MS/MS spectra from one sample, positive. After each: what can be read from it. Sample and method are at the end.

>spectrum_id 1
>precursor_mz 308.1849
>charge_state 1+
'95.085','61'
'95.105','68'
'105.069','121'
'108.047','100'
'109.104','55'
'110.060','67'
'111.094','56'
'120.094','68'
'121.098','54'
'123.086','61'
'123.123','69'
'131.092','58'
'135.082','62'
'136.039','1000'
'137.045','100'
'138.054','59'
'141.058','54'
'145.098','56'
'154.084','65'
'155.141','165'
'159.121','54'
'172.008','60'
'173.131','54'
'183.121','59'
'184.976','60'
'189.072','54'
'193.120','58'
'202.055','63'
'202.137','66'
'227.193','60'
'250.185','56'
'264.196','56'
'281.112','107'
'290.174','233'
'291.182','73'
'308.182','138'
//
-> Best ion formula, uncertain: C17H26NO4+. (p = 0.83). Eluted at 8.8 min.
Structure candidates for C17H25NO4 [M+H]+, most likely first: 5-(decanoylamino)-2-hydroxybenzoic acid, CCCCCCCCCC(=O)Nc1ccc(O)c(C(=O)O)c1: 0.14; 4-(decanoylamino)-2-hydroxybenzoic acid, CCCCCCCCCC(=O)Nc1ccc(C(=O)O)c(O)c1: 0.06; 9-Methylstreptimidone, CC=CC(C)=CC(C)C(=O)CC(O)CC1CC(=O)NC(=O)C1: 0.04; other: 0.76
Peaks: 95.085 C7H11+; 105.069 C8H9+; 110.060 C6H8NO+ loss of C11H18O3; 135.082 C9H11O+ loss of C8H15NO3; 136.039 C7H6NO2+ loss of C10H20O2; 138.054 C7H8NO2+ loss of C10H18O2; 155.141 C10H19O+ loss of C7H7NO3; 173.131 C13H17+ loss of C4H9NO4; 193.120 C12H17O2+ loss of C5H9NO2; 264.196 C16H26NO2+ loss of CO2; 290.174 C17H24NO3+ loss of H2O; 308.182 precursor

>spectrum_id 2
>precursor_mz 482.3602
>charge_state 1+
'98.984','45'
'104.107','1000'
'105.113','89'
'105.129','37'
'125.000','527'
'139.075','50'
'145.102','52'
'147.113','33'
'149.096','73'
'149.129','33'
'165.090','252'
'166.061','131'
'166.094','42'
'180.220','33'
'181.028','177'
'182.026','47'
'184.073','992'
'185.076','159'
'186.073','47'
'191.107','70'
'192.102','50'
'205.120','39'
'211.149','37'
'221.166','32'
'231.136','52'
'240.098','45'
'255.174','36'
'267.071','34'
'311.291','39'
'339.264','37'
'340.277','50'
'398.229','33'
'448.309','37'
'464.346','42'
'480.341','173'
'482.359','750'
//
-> C24H52NO6P, [M+H]+: LPC O-16:0 or an isomer (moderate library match). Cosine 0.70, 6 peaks. Eluted at 9.5 min.
Peaks: 104.107 C5H14NO+; 125.000 C2H6O4P+; 184.073 C5H15NO4P+; 240.098 C8H19NO5P+; 464.346 C24H51NO5P+ loss of H2O; 482.359 precursor

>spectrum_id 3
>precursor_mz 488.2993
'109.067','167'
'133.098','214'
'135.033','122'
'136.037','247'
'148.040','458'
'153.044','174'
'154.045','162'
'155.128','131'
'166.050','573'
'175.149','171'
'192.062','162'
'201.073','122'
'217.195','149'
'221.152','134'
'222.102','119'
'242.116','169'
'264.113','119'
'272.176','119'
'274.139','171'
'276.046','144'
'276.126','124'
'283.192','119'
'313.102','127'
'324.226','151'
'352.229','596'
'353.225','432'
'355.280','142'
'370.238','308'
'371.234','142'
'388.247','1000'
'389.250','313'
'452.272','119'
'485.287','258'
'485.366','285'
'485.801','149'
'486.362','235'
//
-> Unassigned. Eluted at 9.9 min.

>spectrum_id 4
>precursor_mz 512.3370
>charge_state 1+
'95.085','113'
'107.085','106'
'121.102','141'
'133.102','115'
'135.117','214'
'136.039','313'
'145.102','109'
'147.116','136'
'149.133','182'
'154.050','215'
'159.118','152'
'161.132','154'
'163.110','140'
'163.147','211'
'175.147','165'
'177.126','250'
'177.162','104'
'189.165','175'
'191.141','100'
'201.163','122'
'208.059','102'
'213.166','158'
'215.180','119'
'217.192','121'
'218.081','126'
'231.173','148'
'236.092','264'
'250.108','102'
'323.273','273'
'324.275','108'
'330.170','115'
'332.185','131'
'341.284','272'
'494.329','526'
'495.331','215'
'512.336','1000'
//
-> Ion formula C31H46NO5+; adduct and structure open. (p = 0.98). Eluted at 9.9 min.
Peaks: 95.085 C7H11+; 107.085 C8H11+; 121.102 C9H13+; 133.102 C10H13+; 135.117 C10H15+; 136.039 C7H6NO2+; 145.102 C11H13+; 147.116 C11H15+; 149.133 C11H17+; 154.050 C7H8NO3+; 159.118 C12H15+; 161.132 C12H17+; 163.110 C11H15O+; 163.147 C12H19+; 175.147 C13H19+; 177.126 C12H17O+; 177.162 C13H21+; 189.165 C14H21+; 191.141 C13H19O+; 201.163 C15H21+; 208.059 C10H10NO4+; 215.180 C16H23+; 217.192 C16H25+; 218.081 C12H12NO3+; 231.173 C16H23O+; 236.092 C12H14NO4+; 250.108 C13H16NO4+; 323.273 C24H35+ loss of C7H11NO5; 330.170 C19H24NO4+ loss of C12H22O; 332.185 C19H26NO4+ loss of C12H20O; 341.284 C24H37O+ loss of C7H9NO4; 494.329 C31H44NO4+ loss of H2O; 512.336 precursor

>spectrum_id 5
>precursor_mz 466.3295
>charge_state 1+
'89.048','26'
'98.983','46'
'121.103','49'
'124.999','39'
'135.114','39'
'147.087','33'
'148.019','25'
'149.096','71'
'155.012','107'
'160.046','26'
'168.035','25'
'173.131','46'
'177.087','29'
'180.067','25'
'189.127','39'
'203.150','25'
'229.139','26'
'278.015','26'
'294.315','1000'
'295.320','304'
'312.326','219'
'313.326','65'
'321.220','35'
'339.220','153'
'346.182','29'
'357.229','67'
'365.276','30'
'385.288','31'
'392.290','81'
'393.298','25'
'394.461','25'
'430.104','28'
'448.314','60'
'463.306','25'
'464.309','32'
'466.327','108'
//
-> C23H49NO6P+; most likely C23H48NO6P as [M+H]+. No structure assigned. (p = 0.93). Eluted at 10.4 min.
Structure candidates for C23H48NO6P [M+H]+, most likely first: CCCCCCCCC=CCCCCCCCCNCCOP(=O)(O)OCC(O)CO (in silico): 0.09; other: 0.91
Peaks: 98.983 H4O4P+; 149.096 C10H13O+; 173.131 C13H17+; 294.315 C20H40N+ loss of C3H9O6P; 312.326 C20H42NO+ loss of C3H7O5P; 392.290 C20H43NO4P+ loss of C3H6O2; 448.314 C23H47NO5P+ loss of H2O; 466.327 precursor

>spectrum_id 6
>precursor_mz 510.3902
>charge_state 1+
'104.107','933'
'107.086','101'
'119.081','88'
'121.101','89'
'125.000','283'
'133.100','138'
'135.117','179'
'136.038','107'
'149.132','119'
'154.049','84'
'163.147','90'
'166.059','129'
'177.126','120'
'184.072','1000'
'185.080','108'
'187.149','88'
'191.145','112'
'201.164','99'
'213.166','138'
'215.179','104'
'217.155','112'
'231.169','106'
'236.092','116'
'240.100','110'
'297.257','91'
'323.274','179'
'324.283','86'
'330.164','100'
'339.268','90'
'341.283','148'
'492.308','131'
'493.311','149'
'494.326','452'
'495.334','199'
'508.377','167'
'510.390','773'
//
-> Ion formula C26H57NO6P+; adduct and structure open. (p = 0.93). Eluted at 10.5 min.
Peaks: 104.107 C5H14NO+; 107.086 C8H11+; 121.101 C9H13+; 125.000 C2H6O4P+; 133.100 C10H13+; 135.117 C10H15+; 136.038 C7H6NO2+; 149.132 C11H17+; 154.049 C7H8NO3+; 163.147 C12H19+; 177.126 C12H17O+; 184.072 C5H15NO4P+; 187.149 C14H19+; 201.164 C15H21+; 215.179 C16H23+; 339.268 C17H40O4P+ loss of C9H17NO2; 510.390 precursor

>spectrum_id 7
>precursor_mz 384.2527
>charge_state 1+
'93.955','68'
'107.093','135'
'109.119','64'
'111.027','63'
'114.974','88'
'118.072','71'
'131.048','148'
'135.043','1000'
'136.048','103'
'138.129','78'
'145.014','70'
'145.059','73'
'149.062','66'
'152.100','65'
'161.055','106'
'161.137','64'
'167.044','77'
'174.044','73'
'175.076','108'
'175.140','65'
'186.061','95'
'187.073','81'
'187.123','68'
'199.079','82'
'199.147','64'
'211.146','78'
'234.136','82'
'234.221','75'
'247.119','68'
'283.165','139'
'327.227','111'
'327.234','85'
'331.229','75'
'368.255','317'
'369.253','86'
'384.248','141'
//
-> Ion formula C24H34NO3+; adduct and structure open. (p = 0.90). Eluted at 11.0 min.
Peaks: 131.048 C9H7O+; 135.043 C8H7O2+; 138.129 C9H16N+; 175.076 C11H11O2+; 187.073 C12H11O2+ loss of C12H23NO; 199.147 C15H19+ loss of C9H15NO3; 211.146 C16H19+ loss of C8H15NO3; 234.221 C16H28N+ loss of C8H6O3; 327.227 C22H31O2+ loss of C2H3NO; 327.234 C22H31O2+ loss of C2H3NO; 384.248 precursor

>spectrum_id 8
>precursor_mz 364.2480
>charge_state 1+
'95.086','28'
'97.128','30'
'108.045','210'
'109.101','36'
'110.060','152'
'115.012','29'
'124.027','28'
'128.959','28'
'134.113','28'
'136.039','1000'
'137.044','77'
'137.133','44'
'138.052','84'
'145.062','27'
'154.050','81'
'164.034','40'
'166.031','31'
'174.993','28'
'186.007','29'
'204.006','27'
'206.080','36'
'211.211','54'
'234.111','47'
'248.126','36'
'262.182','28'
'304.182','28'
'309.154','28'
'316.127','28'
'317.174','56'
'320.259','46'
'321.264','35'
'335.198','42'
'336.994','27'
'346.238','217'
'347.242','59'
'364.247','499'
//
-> Ion formula C21H34NO4+; adduct and structure open. (p = 1.00). Eluted at 11.2 min.
Peaks: 108.045 C6H6NO+; 110.060 C6H8NO+; 136.039 C7H6NO2+; 137.133 C10H17+; 154.050 C7H8NO3+; 234.111 C13H16NO3+ loss of C8H18O; 320.259 C20H34NO2+ loss of CO2; 346.238 C21H32NO3+ loss of H2O; 364.247 precursor

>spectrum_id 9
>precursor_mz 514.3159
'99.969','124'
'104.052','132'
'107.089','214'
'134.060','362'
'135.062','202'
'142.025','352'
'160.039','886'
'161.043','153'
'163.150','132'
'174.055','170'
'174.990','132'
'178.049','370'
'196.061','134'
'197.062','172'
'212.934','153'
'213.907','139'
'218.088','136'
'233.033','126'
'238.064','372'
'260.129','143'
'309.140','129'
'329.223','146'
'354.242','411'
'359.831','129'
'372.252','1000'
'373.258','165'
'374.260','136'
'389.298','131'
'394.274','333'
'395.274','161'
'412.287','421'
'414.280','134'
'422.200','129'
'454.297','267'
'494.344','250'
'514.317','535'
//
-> Not annotated. Eluted at 11.6 min.

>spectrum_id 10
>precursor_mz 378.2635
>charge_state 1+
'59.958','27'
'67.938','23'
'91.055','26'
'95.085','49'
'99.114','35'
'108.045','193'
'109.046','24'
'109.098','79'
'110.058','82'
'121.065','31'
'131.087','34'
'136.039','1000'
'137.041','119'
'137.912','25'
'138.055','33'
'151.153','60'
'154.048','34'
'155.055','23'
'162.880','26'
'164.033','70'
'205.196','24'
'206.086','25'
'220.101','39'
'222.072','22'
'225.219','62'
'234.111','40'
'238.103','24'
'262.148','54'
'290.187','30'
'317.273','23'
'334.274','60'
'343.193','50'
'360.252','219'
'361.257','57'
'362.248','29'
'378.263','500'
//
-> Ion formula C22H36NO4+; adduct and structure open. (p = 1.00). Eluted at 11.7 min.
Peaks: 95.085 C7H11+; 108.045 C6H6NO+; 110.058 C6H8NO+; 136.039 C7H6NO2+; 164.033 C8H6NO3+; 225.219 C15H29O+ loss of C7H7NO3; 334.274 C21H36NO2+ loss of CO2; 360.252 C22H34NO3+ loss of H2O; 378.263 precursor

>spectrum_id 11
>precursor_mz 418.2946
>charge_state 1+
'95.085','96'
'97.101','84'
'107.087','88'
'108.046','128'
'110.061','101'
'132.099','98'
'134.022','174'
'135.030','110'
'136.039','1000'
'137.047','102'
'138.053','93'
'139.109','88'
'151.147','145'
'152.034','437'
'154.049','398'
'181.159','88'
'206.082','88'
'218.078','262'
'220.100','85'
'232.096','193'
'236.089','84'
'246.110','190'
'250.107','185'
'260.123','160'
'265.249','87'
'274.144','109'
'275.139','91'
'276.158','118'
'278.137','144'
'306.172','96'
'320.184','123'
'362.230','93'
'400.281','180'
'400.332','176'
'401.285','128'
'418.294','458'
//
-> Ion formula C25H40NO4+; adduct and structure open. Class: Benzene and substituted derivatives. (p = 1.00). Eluted at 12.4 min.
Peaks: 95.085 C7H11+; 97.101 C7H13+; 110.061 C6H8NO+; 134.022 C7H4NO2+; 136.039 C7H6NO2+; 138.053 C7H8NO2+; 151.147 C11H19+; 152.034 C7H6NO3+; 154.049 C7H8NO3+; 181.159 C12H21O+; 206.082 C11H12NO3+; 218.078 C12H12NO3+; 232.096 C13H14NO3+ loss of C12H26O; 236.089 C12H14NO4+ loss of C13H26; 246.110 C14H16NO3+ loss of C11H24O; 250.107 C13H16NO4+ loss of C12H24; 265.249 C18H33O+ loss of C7H7NO3; 274.144 C16H20NO3+ loss of C9H20O; 276.158 C16H22NO3+ loss of C9H18O; 278.137 C15H20NO4+ loss of C10H20; 306.172 C17H24NO4+ loss of C8H16; 320.184 C18H26NO4+ loss of C7H14; 362.230 C21H32NO4+ loss of C4H8; 400.281 C25H38NO3+ loss of H2O; 418.294 precursor

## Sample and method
Organism: Homo sapiens
Instrument: maXis
Study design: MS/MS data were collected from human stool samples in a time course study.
Method: maXis instrument, MS/MS
Material: stool
Data set: Human Stool Study from Human Stool
Accession: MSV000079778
